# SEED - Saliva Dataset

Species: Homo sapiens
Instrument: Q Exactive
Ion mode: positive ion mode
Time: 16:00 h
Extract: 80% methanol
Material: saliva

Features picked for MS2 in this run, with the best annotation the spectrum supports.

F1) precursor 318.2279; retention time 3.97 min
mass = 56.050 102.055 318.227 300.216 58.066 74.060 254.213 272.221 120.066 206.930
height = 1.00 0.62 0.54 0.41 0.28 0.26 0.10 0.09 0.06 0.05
annotation = [C3H6N+] [C4H8NO2+] [precursor] - [C3H8N+] [C3H8NO+] - - [C4H10NO3+] -
ID: Ion C16H32NO5+, likely [M+H]+ of C16H31NO5; structure open. Class: Carboxylic acids and derivatives.

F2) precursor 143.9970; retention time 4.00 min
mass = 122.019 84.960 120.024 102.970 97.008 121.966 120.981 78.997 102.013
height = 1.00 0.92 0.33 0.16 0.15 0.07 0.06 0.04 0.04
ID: Unknown.

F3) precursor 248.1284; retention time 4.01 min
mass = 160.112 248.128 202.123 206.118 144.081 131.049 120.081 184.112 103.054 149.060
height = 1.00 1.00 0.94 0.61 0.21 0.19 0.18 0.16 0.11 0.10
annotation = [C11H14N+] [precursor] [C13H16NO+] [C12H16NO2+] [C10H10N+] [C9H7O+] [C8H10N+] [C13H14N+] [C8H7+] [C9H9O2+]
ID: Ion C14H18NO3+, likely [M+H]+ of C14H17NO3; structure open. Class: Carboxylic acids and derivatives.
Candidates for C14H17NO3 [M+H]+, with the chance of each: 2-(4-oxopent-2-en-2-ylamino)-3-phenylpropanoic acid, CC(=O)C=C(C)NC(Cc1ccccc1)C(=O)O, p=44% | not listed, p=56%

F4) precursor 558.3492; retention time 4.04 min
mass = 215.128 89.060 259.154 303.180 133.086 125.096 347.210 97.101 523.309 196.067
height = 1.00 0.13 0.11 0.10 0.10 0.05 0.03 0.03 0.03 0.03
annotation = [C11H19O4+] [C4H9O2+] [C13H23O5+] [C15H27O6+] [C6H13O3+] [C8H13O+] - - - -
ID: Ion C25H52NO12+, likely [M+NH4]+ of C25H48O12; structure open.
Candidates for C25H48O12 [M+NH4]+, with the chance of each: O=C(O)CCCCCCCC(=O)OCCOCCOCCOCCOCCOCCOCCOCCO (in silico), p=13% | O=C(CCCCCCCC(=O)OCCOCCOCCOCCO)OCCOCCOCCOCCO (in silico), p=9% | not listed, p=78%

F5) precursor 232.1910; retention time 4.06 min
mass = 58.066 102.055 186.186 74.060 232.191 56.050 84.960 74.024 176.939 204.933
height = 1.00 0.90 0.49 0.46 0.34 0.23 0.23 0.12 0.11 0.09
annotation = [C3H8N+] [C4H8NO2+] [C11H24NO+] [C3H8NO+] [precursor] [C3H6N+] - [C2H4NO2+] - -
ID: Ion C12H26NO3+, likely [M+H]+ of C12H25NO3; structure open. Class: Carboxylic acids and derivatives.
Candidates for C12H25NO3 [M+H]+, with the chance of each: 2-amino-4-octoxybutanoic acid, CCCCCCCCOCCC(N)C(=O)O, p=41% | not listed, p=59%

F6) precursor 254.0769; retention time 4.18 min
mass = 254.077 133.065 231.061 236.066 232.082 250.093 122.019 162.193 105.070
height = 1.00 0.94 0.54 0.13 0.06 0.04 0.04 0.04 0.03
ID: Not annotated.

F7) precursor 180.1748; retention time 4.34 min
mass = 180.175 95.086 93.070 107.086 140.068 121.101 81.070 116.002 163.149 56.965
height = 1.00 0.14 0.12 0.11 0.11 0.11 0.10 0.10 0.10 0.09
annotation = [precursor] [C7H11+] [C7H9+] [C8H11+] - [C9H13+] [C6H9+] - [C12H19+] -
ID: The ion is C12H22N+. May be an in-source fragment.

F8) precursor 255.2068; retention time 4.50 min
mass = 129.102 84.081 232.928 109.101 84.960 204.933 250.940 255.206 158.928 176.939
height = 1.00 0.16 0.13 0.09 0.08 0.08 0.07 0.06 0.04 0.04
annotation = [C6H13N2O+] [C5H10N+] - [C8H13+] - - - [precursor] - -
ID: The ion is C14H27N2O2+. Class: Carboxylic acids and derivatives.

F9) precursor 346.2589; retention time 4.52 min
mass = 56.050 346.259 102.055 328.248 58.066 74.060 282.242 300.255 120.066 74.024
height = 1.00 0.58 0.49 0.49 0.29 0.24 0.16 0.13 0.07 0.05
annotation = [C3H6N+] [precursor] [C4H8NO2+] [C18H34NO4+] - [C3H8NO+] [C17H32NO2+] [C17H34NO3+] [C4H10NO3+] -
ID: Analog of 3-hydroxytetradecanoyl L-2-aminoadipic acid (CCCCCCCCCCCC(O)CC(=O)NC(CCCC(=O)O)C(=O)O); mass difference -42.0106, -C2H2O. (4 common, 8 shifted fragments) That gives C18H35NO5 ([M+H]+). The formula is firmer than the structure.

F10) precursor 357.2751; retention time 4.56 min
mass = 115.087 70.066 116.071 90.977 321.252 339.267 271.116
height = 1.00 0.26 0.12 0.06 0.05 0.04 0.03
annotation = [C5H11N2O+] [C4H8N+] [C5H10NO2+] - - - -
ID: Ion C19H37N2O4+, likely [M+H]+ of C19H36N2O4; structure open. Class: Carboxylic acids and derivatives.

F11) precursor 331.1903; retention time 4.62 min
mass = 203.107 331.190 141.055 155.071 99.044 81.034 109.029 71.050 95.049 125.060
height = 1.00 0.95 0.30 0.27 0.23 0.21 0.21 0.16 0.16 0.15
annotation = [C13H15O2+] [precursor] [C7H9O3+] [C8H11O3+] [C5H7O2+] [C5H5O+] [C6H5O2+] [C4H7O+] [C6H7O+] [C7H9O2+]
ID: The ion is C20H27O4+.

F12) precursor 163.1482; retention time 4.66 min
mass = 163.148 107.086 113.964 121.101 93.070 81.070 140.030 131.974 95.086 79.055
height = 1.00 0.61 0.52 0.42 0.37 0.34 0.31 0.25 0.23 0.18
annotation = [precursor] [C8H11+] - [C9H13+] [C7H9+] [C6H9+] - - [C7H11+] [C6H7+]
ID: The ion is C12H19+.

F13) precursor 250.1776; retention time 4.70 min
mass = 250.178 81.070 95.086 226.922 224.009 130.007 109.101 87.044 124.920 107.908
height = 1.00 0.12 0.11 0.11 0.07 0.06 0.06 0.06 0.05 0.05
annotation = [precursor] [C6H9+] [C7H11+] - - - [C8H13+] [C4H7O2+] - -
ID: The ion is C13H25NNaO2+. Another ion of the same compound would help confirm this.

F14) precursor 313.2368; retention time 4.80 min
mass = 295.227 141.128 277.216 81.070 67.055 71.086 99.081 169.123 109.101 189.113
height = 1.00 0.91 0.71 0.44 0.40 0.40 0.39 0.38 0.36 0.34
annotation = [C18H31O3+] [C9H17O+] [C18H29O2+] [C6H9+] [C5H7+] [C5H11+] [C6H11O+] [C10H17O2+] [C8H13+] -
ID: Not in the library, but it fragments like FA 18:3;O offset by +18.0106 = +H2O. (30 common, 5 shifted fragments) Ion formula C18H33O4+. Treat the relationship as a lead only.

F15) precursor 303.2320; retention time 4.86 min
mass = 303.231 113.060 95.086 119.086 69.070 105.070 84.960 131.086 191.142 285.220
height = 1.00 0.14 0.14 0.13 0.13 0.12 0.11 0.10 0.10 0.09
annotation = [precursor] [C6H9O2+] [C7H11+] [C9H11+] [C5H9+] [C8H9+] - [C10H11+] - -
ID: The ion is C20H31O2+.

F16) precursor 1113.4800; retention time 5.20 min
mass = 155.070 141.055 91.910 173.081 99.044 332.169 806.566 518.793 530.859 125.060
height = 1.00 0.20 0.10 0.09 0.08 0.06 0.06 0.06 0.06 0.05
annotation = [C8H11O3+] [C7H9O3+] - [C8H13O4+] [C5H7O2+] - - - - [C7H9O2+]
ID: The ion is C46H81O30+. Another ion of the same compound would help confirm this.

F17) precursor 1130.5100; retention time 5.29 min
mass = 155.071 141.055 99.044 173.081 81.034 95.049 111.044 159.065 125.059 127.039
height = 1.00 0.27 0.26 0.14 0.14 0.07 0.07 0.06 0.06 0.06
annotation = [C8H11O3+] [C7H9O3+] [C5H7O2+] [C8H13O4+] [C5H5O+] [C6H7O+] [C6H7O2+] [C7H11O4+] [C7H9O2+] [C6H7O3+]
ID: The ion is C46H84NO30+. Another ion of the same compound would help confirm this.

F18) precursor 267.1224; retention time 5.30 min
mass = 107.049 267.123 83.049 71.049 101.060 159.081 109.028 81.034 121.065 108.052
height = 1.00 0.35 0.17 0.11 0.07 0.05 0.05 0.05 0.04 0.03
annotation = [C7H7O+] [precursor] [C5H7O+] [C4H7O+] [C5H9O2+] - - - [C8H9O+] -
ID: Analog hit: Phomopsolid B | CC=C(C)C(=O)OC1C=CC(=O)OC1C=CC(O)C(C)O | [M+H-H2O]+ | delta -12.0000 | -C. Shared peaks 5, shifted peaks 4. That gives C14H19O5+. The scaffold is a hypothesis.

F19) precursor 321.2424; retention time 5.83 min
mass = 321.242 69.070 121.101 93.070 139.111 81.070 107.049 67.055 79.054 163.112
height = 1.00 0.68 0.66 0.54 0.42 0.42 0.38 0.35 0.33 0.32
annotation = [precursor] [C5H9+] [C9H13+] [C7H9+] [C9H15O+] [C6H9+] [C7H7O+] [C5H7+] [C6H7+] [C11H15O+]
ID: Level 3: related to FA 20:4, with +O (+15.9949 Da). 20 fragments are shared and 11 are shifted. So [M+H]+ of C20H32O3. The formula is firmer than the structure.

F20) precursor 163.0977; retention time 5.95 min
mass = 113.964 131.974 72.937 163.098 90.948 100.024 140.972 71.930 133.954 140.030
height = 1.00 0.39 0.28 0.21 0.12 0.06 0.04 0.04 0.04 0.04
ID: No annotation.

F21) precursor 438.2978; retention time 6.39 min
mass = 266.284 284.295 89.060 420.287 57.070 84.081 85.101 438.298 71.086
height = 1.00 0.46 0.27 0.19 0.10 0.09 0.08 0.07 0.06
annotation = [C18H36N+] [C18H38NO+] - - - [C5H10N+] - [precursor] -
ID: [M+H]+ of C21H44NO6P. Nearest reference: LPE O-16:1; the fit is partial. Belongs to ether lysophosphatidylethanolamine.

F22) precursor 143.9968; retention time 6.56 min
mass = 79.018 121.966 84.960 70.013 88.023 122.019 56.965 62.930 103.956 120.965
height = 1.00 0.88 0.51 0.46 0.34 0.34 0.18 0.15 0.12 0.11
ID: Not annotated.

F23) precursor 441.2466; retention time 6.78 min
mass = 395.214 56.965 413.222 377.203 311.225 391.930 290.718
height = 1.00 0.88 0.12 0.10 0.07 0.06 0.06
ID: Not annotated.

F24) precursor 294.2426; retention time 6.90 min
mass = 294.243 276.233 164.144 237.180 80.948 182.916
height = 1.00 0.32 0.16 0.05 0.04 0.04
annotation = [precursor] [C18H30NO+] [C11H18N+] - - -
ID: Ion C18H32NO2+, likely [M+H]+ of C18H31NO2; structure open.
Candidates for C18H31NO2 [M+H]+, with the chance of each: 7'-multijuguinol, CCCCCC(O)CCCCCCc1ccc(O)c(C)n1, p=11% | not listed, p=89%

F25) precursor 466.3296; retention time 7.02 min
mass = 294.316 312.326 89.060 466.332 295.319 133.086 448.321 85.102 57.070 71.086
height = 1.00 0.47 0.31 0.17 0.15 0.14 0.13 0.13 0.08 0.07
annotation = [C20H40N+] [C20H42NO+] - [precursor] - - [C23H47NO5P+] [C6H13+] [C4H9+] [C5H11+]
ID: Ion C23H49NO6P+, likely [M+H]+ of C23H48NO6P; structure open. Class: Glycerophospholipids.

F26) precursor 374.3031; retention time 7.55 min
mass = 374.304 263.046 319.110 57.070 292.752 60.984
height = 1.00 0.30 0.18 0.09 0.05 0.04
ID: Unassigned.

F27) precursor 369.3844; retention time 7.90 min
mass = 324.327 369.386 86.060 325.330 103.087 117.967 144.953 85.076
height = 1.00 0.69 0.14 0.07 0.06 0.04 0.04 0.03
annotation = [C21H42NO+] [precursor] [C4H8NO+] - [C4H11N2O+] - - -
ID: The ion is C23H49N2O+.
Candidates for C23H48N2O [M+H]+, with the chance of each: Stearamidopropyl dimethylamine, CCCCCCCCCCCCCCCCCC(=O)NCCCN(C)C, p=27% | N-[3-(dimethylamino)propyl]-16-methylheptadecanamide, CC(C)CCCCCCCCCCCCCCC(=O)NCCCN(C)C, p=4% | not listed, p=69%

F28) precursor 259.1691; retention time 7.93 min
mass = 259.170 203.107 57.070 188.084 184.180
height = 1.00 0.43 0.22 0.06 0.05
annotation = [precursor] [C13H15O2+] [C4H9+] [C12H12O2+•] -
ID: The ion is C17H23O2+.

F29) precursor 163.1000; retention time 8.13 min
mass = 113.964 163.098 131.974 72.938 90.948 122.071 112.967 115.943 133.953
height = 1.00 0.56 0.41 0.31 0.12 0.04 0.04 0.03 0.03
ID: Not annotated.

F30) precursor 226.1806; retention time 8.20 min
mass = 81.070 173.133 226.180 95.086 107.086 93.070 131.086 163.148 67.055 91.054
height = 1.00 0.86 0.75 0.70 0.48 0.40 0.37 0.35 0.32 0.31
annotation = [C6H9+] [C13H17+] [precursor] [C7H11+] [C8H11+] [C7H9+] [C10H11+] [C12H19+] - [C7H7+]
ID: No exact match. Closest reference: Brassylic acid, O=C(O)CCCCCCCCCCCC(=O)O ([M+H-H2O]+ 227.1642), shifted by -0.9840 (+HN -O). (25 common, 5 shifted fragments) That gives C13H24NO2+. Most simply O replaced by NH (such as acid to amide), position undetermined. The scaffold is a hypothesis.
